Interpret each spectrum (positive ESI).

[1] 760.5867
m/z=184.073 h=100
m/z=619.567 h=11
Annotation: Ion formula C42H83NO8P+; adduct and structure open. Class: Glycerophospholipids. (p = 0.99).
Fragment ions: 184.073 C5H15NO4P+; 619.567 C40H75O4+

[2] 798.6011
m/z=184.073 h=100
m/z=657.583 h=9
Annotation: Ion formula C45H85NO8P+; adduct and structure open. Class: Glycerophospholipids. (p = 1.00).
Fragment ions: 184.073 C5H15NO4P+; 657.583 C43H77O4+

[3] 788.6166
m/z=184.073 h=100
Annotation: Likely formula C44H86NO8P ([M+H]+, ion C44H87NO8P+). Class: Glycerophospholipids. (p = 0.99).
Fragment ions: 184.073 C5H15NO4P+

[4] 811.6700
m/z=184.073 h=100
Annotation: [M+H]+ of SM 42:3;O2, C47H91N2O6P (rule-based lipid annotation).
Fragment ions: 184.073 C5H15NO4P+

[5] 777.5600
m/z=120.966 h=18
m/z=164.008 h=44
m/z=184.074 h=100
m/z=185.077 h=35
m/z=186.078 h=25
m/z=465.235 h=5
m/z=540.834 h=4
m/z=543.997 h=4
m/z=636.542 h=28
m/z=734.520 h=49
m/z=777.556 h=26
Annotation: Unknown.

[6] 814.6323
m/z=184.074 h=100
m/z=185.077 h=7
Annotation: Likely formula C46H88NO8P ([M+H]+, ion C46H89NO8P+). Class: Glycerophospholipids. (p = 0.96).
Fragment ions: 184.074 C5H15NO4P+

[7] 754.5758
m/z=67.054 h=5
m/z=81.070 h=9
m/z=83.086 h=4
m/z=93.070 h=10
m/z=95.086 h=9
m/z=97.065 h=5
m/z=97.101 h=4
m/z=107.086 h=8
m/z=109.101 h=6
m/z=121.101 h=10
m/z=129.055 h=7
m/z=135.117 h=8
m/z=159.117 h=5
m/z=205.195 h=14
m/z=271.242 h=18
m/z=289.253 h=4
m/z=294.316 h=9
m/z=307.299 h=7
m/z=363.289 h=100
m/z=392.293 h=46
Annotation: Ion formula C43H81NO7P+; adduct and structure open. (p = 1.00).
Fragment ions: 67.054 C5H7+; 81.070 C6H9+; 83.086 C6H11+; 93.070 C7H9+; 95.086 C7H11+; 97.065 C6H9O+; 97.101 C7H13+; 107.086 C8H11+; 109.101 C8H13+; 121.101 C9H13+; 129.055 C6H9O3+; 135.117 C10H15+; 159.117 C12H15+; 205.195 C15H25+; 271.242 C20H31+; 289.253 C20H33O+; 294.316 C20H40N+; 307.299 C21H39O+; 363.289 C23H39O3+; 392.293 C20H43NO4P+

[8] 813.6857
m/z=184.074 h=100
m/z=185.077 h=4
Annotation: sphingomyelin; SM 42:2;O2; C47H93N2O6P; [M+H]+.
Fragment ions: 184.074 C5H15NO4P+

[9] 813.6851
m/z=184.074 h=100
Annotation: Likely formula C47H93N2O6P ([M+H]+, ion C47H94N2O6P+). Class: Sphingolipids. (p = 1.00).
Fragment ions: 184.074 C5H15NO4P+

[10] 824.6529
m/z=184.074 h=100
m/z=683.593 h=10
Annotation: [M+H]+ of PC O-40:4, C48H90NO7P (rule-based lipid annotation).
Fragment ions: 184.074 C5H15NO4P+

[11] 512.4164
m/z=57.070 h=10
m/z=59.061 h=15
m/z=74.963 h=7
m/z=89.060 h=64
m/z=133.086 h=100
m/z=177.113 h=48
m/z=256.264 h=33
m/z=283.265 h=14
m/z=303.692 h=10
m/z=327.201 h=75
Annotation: Ion formula C26H58NO8+; adduct and structure open. (p = 0.99).
Fragment ions: 57.070 C4H9+; 89.060 C4H9O2+; 133.086 C6H13O3+; 177.113 C8H17O4+; 256.264 C16H34NO+; 327.201 C14H31O8+

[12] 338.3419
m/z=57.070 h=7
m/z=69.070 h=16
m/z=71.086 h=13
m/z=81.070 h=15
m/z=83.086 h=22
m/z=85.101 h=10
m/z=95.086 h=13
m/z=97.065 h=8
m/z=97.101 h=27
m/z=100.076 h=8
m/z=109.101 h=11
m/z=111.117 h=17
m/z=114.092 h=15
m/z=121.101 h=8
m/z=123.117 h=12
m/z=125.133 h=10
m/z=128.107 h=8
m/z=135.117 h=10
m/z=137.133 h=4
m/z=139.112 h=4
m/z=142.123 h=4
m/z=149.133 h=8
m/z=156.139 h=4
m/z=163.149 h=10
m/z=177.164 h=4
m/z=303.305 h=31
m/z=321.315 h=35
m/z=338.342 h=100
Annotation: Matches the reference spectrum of FA 22:1 amide: C22H43NO, ion [M+H]+.
Fragment ions: 57.070 C4H9+; 69.070 C5H9+; 71.086 C5H11+; 81.070 C6H9+; 83.086 C6H11+; 85.101 C6H13+; 95.086 C7H11+; 97.065 C6H9O+; 97.101 C7H13+; 100.076 C5H10NO+; 109.101 C8H13+; 111.117 C8H15+; 114.092 C6H12NO+; 121.101 C9H13+; 123.117 C9H15+; 125.133 C9H17+; 128.107 C7H14NO+; 135.117 C10H15+; 137.133 C10H17+; 139.112 C9H15O+; 142.123 C8H16NO+; 149.133 C11H17+; 156.139 C9H18NO+; 163.149 C12H19+; 177.164 C13H21+; 303.305 C22H39+; 321.315 C22H41O+; 338.342 C22H44NO+ (precursor)

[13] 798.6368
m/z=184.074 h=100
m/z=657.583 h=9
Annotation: Likely formula C46H88NO7P ([M+H]+, ion C46H89NO7P+). Class: Glycerophospholipids. (p = 0.99).
Fragment ions: 184.074 C5H15NO4P+; 657.583 C43H77O4+

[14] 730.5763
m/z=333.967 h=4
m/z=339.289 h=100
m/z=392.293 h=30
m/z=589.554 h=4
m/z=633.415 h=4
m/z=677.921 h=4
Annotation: Ion formula C41H81NO7P+; adduct and structure open. Class: Glycerophospholipids. (p = 1.00).
Fragment ions: 339.289 C21H39O3+; 392.293 C20H43NO4P+; 589.554 C39H73O3+

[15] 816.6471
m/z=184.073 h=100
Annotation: Likely formula C46H90NO8P ([M+H]+, ion C46H91NO8P+). Class: Glycerophospholipids. (p = 1.00).
Fragment ions: 184.073 C5H15NO4P+

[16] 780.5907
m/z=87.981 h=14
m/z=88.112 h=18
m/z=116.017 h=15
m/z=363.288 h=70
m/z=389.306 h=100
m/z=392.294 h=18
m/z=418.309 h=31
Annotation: Ion formula C45H83NO7P+; adduct and structure open. Class: Glycerophospholipids. (p = 0.99).
Fragment ions: 88.112 C5H14N+; 363.288 C23H39O3+; 389.306 C25H41O3+

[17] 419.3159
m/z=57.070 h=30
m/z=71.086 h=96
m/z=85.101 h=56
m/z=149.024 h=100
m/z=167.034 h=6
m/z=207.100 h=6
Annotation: Precursor ion composition C26H43O4+; no structure assigned.
Fragment ions: 57.070 C4H9+; 71.086 C5H11+; 85.101 C6H13+; 149.024 C8H5O3+; 167.034 C8H7O4+

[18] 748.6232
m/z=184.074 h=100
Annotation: [M+H]+ of PC O-34:0, C42H86NO7P. (p = 0.99).
Fragment ions: 184.074 C5H15NO4P+

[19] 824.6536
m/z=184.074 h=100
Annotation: [M+H]+ of PC O-40:4, C48H90NO7P. (p = 0.93).
Fragment ions: 184.074 C5H15NO4P+

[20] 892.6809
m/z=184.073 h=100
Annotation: PC 44:5, C52H94NO8P, [M+H]+; phosphatidylcholine by its class-specific fragments.
Fragment ions: 184.073 C5H15NO4P+

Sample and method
Species: Homo sapiens
Mass spectrometer: Thermo Q Exactive Orbitrap
Method: positive polarity, reversed-phase C18
Extract: butanol-methanol (1:1)
Strain: LNCaP AI
Material: LNCaP AI cells
Sample: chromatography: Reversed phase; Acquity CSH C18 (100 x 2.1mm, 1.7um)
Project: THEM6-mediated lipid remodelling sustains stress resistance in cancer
